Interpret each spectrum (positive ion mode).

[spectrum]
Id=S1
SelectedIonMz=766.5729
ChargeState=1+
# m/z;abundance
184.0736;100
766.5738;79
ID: Composition C44H81NO7P+; not identified further. Likely class: Glycerophospholipids. Confidence 0.99. Retention time: 182 s.
Peaks: 184.0736 C5H15NO4P+; 766.5738 precursor

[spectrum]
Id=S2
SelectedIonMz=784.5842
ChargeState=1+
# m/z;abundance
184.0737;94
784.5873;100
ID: C44H83NO8P+; most likely C44H82NO8P as [M+H]+. No structure assigned. Likely class: Glycerophospholipids. Confidence 0.93. Retention time: 217 s.
Peaks: 184.0737 C5H15NO4P+; 784.5873 precursor

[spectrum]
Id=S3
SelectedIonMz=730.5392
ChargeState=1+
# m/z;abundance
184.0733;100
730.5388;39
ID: PC 32:2, C40H76NO8P, [M+H]+; phosphatidylcholine by its class-specific fragments. Retention time: 237 s.
Peaks: 184.0733 C5H15NO4P+; 730.5388 precursor

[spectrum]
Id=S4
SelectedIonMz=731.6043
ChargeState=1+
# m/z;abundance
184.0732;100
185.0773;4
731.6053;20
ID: Composition C41H84N2O6P+; not identified further. Likely class: Sphingolipids. Confidence 1.00. Retention time: 248 s.
Peaks: 184.0732 C5H15NO4P+; 731.6053 precursor

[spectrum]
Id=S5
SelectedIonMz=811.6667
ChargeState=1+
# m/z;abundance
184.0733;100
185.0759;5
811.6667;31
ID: C47H92N2O6P+; most likely C47H91N2O6P as [M+H]+. No structure assigned. Likely class: Sphingolipids. Confidence 0.95. Retention time: 273 s.
Peaks: 184.0733 C5H15NO4P+; 811.6667 precursor

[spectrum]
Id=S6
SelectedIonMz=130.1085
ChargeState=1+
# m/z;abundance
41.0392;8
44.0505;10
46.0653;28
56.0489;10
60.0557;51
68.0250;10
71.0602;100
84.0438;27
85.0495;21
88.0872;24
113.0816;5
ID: C4H12N5+; most likely C4H11N5 as [M+H]+. No structure assigned. Likely class: Organonitrogen compounds. Confidence 0.95. Retention time: 333 s.
Peaks: 46.0653 C2H8N+ loss of C2H4N4; 71.0602 C3H7N2+ loss of CH5N3; 88.0872 C3H10N3+ loss of CH2N2; 113.0816 C4H9N4+ loss of NH3

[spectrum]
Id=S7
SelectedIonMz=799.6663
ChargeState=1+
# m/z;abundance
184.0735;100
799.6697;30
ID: Fragments are those of a sphingomyelin. Mass fits SM 41:2;O2, C46H91N2O6P, as [M+H]+. Retention time: 335 s.
Peaks: 184.0735 C5H15NO4P+; 799.6697 precursor

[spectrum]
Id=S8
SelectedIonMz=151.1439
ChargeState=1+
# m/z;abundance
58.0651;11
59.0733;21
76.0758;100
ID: Composition C6H19N2O2+; not identified further. Likely class: Organonitrogen compounds. Confidence 1.00. Retention time: 337 s.
Peaks: 58.0651 C3H8N+ loss of C3H11NO2; 76.0758 C3H10NO+ loss of C3H9NO

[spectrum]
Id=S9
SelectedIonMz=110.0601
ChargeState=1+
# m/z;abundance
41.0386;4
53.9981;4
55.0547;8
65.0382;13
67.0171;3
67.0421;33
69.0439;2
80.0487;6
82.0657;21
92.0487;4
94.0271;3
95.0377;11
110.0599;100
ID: C6H8NO+; most likely C6H7NO as [M+H]+. No structure assigned. Likely class: Pyridines and derivatives. Confidence 0.95. Retention time: 357 s.
Chance of each structure for C6H7NO [M+H]+: 3-Hydroxy-2-methylpyridine, Cc1ncccc1O 0.14; 6-Methyl-3-hydroxypyridine, Cc1ccc(O)cn1 0.04; other 0.82
Peaks: 41.0386 C3H5+ loss of C3H3NO; 53.9981 C2NO+ loss of C4H8; 55.0547 C4H7+ loss of C2HNO; 65.0382 C5H5+ loss of CH3NO; 67.0171 C4H3O+ loss of C2H5N; 80.0487 C5H6N+ loss of CH2O; 82.0657 C5H8N+ loss of CO; 92.0487 C6H6N+ loss of H2O; 110.0599 precursor

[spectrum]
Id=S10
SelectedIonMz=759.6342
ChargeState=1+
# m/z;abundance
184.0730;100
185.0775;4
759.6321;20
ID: Lipid SM 38:1;O2 (C43H87N2O6P, [M+H]+); chains and positions are not fixed. Confidence 1.00. Retention time: 364 s.
Peaks: 184.0730 C5H15NO4P+; 759.6321 precursor

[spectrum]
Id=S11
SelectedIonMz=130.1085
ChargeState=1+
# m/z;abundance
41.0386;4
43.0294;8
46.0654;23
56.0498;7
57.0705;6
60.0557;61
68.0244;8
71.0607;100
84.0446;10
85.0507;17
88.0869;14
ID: C4H12N5+; most likely C4H11N5 as [M+H]+. No structure assigned. Likely class: Organonitrogen compounds. Confidence 0.96. Retention time: 366 s.
Peaks: 46.0654 C2H8N+ loss of C2H4N4; 71.0607 C3H7N2+ loss of CH5N3; 88.0869 C3H10N3+ loss of CH2N2

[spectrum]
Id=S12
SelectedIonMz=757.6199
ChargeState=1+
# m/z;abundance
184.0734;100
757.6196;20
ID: C43H86N2O6P+; most likely C43H85N2O6P as [M+H]+. No structure assigned. Likely class: Sphingolipids. Confidence 0.93. Retention time: 374 s.
Peaks: 184.0734 C5H15NO4P+; 757.6196 precursor

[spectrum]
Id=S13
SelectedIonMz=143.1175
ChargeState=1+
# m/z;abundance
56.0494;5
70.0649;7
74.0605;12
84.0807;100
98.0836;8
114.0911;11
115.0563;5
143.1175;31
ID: Composition C7H15N2O+; not identified further. Confidence 0.99. Retention time: 378 s.
Peaks: 56.0494 C3H6N+ loss of C4H9NO; 70.0649 C4H8N+ loss of C3H7NO; 74.0605 C3H8NO+ loss of C4H7N; 84.0807 C5H10N+ loss of C2H5NO; 114.0911 C6H12NO+ loss of CH3N; 143.1175 precursor

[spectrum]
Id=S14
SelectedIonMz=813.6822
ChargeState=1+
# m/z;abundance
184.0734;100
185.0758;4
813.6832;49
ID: Composition C47H94N2O6P+; not identified further. Likely class: Sphingolipids. Confidence 1.00. Retention time: 385 s.
Peaks: 184.0734 C5H15NO4P+; 813.6832 precursor

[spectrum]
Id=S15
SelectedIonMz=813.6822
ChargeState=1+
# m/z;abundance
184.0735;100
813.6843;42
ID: Lipid SM 42:2;O2 (C47H93N2O6P, [M+H]+); chains and positions are not fixed. Confidence 0.94. Retention time: 430 s.
Peaks: 184.0735 C5H15NO4P+; 813.6843 precursor

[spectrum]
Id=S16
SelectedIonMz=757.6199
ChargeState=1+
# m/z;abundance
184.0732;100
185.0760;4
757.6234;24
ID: Lipid SM 38:2;O2 (C43H85N2O6P, [M+H]+); chains and positions are not fixed. Confidence 0.93. Retention time: 477 s.
Peaks: 184.0732 C5H15NO4P+; 757.6234 precursor

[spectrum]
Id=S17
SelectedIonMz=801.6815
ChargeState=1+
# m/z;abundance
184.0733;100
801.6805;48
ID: Fragments are those of a sphingomyelin. Mass fits SM 41:1;O2, C46H93N2O6P, as [M+H]+. Retention time: 508 s.
Peaks: 184.0733 C5H15NO4P+; 801.6805 precursor

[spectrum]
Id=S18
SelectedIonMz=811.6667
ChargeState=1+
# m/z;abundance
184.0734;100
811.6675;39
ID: C47H92N2O6P+; most likely C47H91N2O6P as [M+H]+. No structure assigned. Likely class: Sphingolipids. Confidence 0.95. Retention time: 530 s.
Peaks: 184.0734 C5H15NO4P+; 811.6675 precursor

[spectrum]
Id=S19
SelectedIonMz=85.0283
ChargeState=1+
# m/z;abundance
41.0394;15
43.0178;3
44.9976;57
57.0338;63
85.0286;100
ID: Level 4: C4H5O2+. Retention time: 709 s.
Peaks: 41.0394 C3H5+ loss of CO2; 43.0178 C2H3O+ loss of C2H2O; 44.9976 CHO2+ loss of C3H4; 57.0338 C3H5O+ loss of CO; 85.0286 precursor

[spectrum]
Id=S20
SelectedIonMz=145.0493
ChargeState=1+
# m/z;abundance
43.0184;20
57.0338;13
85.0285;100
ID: Composition C6H9O4+; not identified further. Confidence 0.95. Retention time: 727 s.
Peaks: 43.0184 C2H3O+; 57.0338 C3H5O+ loss of C3H4O3; 85.0285 C4H5O2+ loss of C2H4O2

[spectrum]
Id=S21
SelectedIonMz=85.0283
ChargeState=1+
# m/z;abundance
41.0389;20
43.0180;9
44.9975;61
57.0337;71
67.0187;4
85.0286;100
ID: Composition C4H5O2+; not identified further. Possibly formed in the source. Confidence 0.98. Retention time: 743 s.
Peaks: 41.0389 C3H5+ loss of CO2; 43.0180 C2H3O+ loss of C2H2O; 44.9975 CHO2+ loss of C3H4; 57.0337 C3H5O+ loss of CO; 67.0187 C4H3O+ loss of H2O; 85.0286 precursor

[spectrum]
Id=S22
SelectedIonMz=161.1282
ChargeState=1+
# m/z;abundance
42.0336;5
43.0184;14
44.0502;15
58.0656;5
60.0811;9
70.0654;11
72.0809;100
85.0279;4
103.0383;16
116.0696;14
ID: Composition C7H17N2O2+; not identified further. Likely class: Carboxylic acids and derivatives. Confidence 0.99. Retention time: 967 s.
Peaks: 42.0336 C2H4N+; 43.0184 C2H3O+; 44.0502 C2H6N+; 58.0656 C3H8N+; 60.0811 C3H10N+; 70.0654 C4H8N+ loss of C3H9NO2; 72.0809 C4H10N+ loss of C3H7NO2; 85.0279 C4H5O2+ loss of C3H12N2; 116.0696 C5H10NO2+ loss of C2H7N

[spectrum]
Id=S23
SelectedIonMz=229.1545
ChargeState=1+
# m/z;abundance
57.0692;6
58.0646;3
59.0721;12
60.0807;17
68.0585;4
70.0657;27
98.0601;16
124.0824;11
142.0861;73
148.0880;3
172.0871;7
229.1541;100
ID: Composition C11H21N2O3+; not identified further. Confidence 0.99. Retention time: 974 s.
Chance of each structure for C11H20N2O3 [M]+: Tmap, CC(C(=O)N1CCCC1C(=O)[O-])[N+](C)(C)C 0.30; other 0.70
Peaks: 57.0692 C4H9+; 58.0646 C3H8N+; 60.0807 C3H10N+; 70.0657 C4H8N+; 98.0601 C5H8NO+; 142.0861 C7H12NO2+ loss of C4H9NO; 229.1541 precursor

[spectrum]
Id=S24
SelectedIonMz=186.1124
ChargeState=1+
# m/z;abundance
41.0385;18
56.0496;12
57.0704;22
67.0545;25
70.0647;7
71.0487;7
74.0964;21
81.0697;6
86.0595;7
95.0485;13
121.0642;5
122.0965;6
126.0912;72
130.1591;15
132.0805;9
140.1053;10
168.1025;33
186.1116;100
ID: Composition C9H16NO3+; not identified further. Confidence 0.92. Retention time: 987 s.
Peaks: 41.0385 C3H5+; 56.0496 C3H6N+; 57.0704 C4H9+; 67.0545 C5H7+; 70.0647 C4H8N+; 71.0487 C4H7O+; 74.0964 C4H12N+; 81.0697 C6H9+; 86.0595 C4H8NO+; 95.0485 C6H7O+ loss of C3H9NO2; 121.0642 C8H9O+ loss of CH7NO2; 122.0965 C8H12N+ loss of CH2O2 + H2O; 126.0912 C7H12NO+ loss of C2H4O2; 132.0805 C9H10N+ loss of 3 H2O; 168.1025 C9H14NO2+ loss of H2O; 186.1116 precursor

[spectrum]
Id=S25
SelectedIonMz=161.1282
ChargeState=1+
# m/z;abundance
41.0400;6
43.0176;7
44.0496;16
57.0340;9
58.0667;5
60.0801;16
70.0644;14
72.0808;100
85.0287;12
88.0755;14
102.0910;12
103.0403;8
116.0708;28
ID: Composition C7H17N2O2+; not identified further. Likely class: Carboxylic acids and derivatives. Confidence 0.99. Retention time: 1000 s.
Peaks: 43.0176 C2H3O+; 44.0496 C2H6N+; 57.0340 C3H5O+; 60.0801 C3H10N+; 70.0644 C4H8N+ loss of C3H9NO2; 72.0808 C4H10N+ loss of C3H7NO2; 85.0287 C4H5O2+ loss of C3H12N2; 88.0755 C4H10NO+ loss of C3H7NO; 102.0910 C5H12NO+ loss of C2H5NO; 116.0708 C5H10NO2+ loss of C2H7N

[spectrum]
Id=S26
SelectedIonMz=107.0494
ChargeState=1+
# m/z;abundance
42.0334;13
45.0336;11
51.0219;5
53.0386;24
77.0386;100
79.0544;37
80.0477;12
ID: Composition C7H7O+; not identified further. Confidence 1.00. Retention time: 1056 s.
Peaks: 51.0219 C4H3+ loss of C3H4O; 53.0386 C4H5+ loss of C3H2O; 77.0386 C6H5+ loss of CH2O; 79.0544 C6H7+ loss of CO

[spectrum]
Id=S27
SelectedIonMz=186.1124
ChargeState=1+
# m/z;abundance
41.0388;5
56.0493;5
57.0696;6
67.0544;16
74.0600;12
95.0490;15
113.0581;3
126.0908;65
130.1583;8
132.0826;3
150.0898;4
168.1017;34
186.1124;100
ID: C9H16NO3+; most likely C9H15NO3 as [M+H]+. No structure assigned. Confidence 0.83. Retention time: 1069 s.
Chance of each structure for C9H15NO3 [M+H]+: Ecgonine, CN1C2CCC1C(C(=O)O)C(O)C2 0.37; 2-[(1R,5S)-3-oxa-9-azabicyclo[3.3.1]nonan-7-yl]acetic acid, O=C(O)CC1CC2COCC(C1)N2 0.06; other 0.57
Peaks: 41.0388 C3H5+; 56.0493 C3H6N+; 57.0696 C4H9+; 67.0544 C5H7+; 74.0600 C3H8NO+; 95.0490 C6H7O+ loss of C3H9NO2; 126.0908 C7H12NO+ loss of C2H4O2; 168.1017 C9H14NO2+ loss of H2O; 186.1124 precursor

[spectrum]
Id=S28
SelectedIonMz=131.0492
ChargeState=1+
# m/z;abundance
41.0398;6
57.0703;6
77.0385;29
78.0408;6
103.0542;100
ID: Composition C9H7O+; not identified further. Confidence 1.00. Retention time: 1112 s.
Peaks: 77.0385 C6H5+ loss of C3H2O; 103.0542 C8H7+ loss of CO

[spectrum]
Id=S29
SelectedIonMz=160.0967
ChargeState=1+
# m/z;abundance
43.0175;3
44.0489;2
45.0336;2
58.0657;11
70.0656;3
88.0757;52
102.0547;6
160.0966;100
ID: Tentative: Betonicine (C7H13NO3, [M+H]+), C1(C(=O)[O-])CC(O)C[N+]1(C)C, or a close isomer. Retention time: 1112 s.
Peaks: 43.0175 C2H3O+; 44.0489 C2H6N+; 45.0336 C2H5O+; 58.0657 C3H8N+; 70.0656 C4H8N+ loss of C3H6O3; 88.0757 C4H10NO+ loss of C3H4O2; 102.0547 C4H8NO2+ loss of C3H6O; 160.0966 precursor

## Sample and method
Source: Homo sapiens
Instrument: 6545 Q-TOF LC/MS
Dose: 10 uL injection
Study: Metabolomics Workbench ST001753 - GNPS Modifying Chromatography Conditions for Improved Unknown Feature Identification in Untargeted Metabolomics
